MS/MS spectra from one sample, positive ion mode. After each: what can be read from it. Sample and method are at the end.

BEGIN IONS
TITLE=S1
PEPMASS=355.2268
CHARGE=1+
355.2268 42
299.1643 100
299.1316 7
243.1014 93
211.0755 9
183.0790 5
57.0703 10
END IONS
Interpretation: Ion formula C23H31O3+; adduct and structure open. Estimated probability 1.00. Elutes at 371 s.
Annotated peaks: 355.2268 C23H31O3+ (precursor); 299.1643 C19H23O3+; 243.1014 C15H15O3+; 211.0755 C14H11O2+; 57.0703 C4H9+

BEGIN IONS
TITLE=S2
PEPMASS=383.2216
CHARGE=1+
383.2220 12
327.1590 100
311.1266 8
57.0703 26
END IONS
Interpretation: Ion formula probably C24H31O4+. Estimated probability 0.69. Elutes at 414 s.
Annotated peaks: 383.2220 C24H31O4+ (precursor); 327.1590 C20H23O4+; 57.0703 C4H9+

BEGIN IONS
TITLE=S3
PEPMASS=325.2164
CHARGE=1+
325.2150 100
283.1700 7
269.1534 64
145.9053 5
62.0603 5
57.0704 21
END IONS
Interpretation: Ion formula C22H29O2+; adduct and structure open. Estimated probability 0.99. Elutes at 421 s.
Annotated peaks: 325.2150 C22H29O2+ (precursor); 283.1700 C19H23O2+; 269.1534 C18H21O2+; 57.0704 C4H9+

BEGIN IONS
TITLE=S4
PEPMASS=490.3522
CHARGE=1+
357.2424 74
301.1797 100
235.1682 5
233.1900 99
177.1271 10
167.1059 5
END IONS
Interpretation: Unassigned. Elutes at 427 s.

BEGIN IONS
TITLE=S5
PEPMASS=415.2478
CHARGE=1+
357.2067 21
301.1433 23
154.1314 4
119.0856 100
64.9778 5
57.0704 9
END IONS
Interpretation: Ion formula probably C25H35O5+. This ion alone may not settle the call. Estimated probability 0.72. Elutes at 447 s.
Annotated peaks: 357.2067 C22H29O4+; 301.1433 C18H21O4+; 119.0856 C9H11+; 57.0704 C4H9+

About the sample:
Source given for the study: environmental samples
Mass spectrometer: Q Exactive
Study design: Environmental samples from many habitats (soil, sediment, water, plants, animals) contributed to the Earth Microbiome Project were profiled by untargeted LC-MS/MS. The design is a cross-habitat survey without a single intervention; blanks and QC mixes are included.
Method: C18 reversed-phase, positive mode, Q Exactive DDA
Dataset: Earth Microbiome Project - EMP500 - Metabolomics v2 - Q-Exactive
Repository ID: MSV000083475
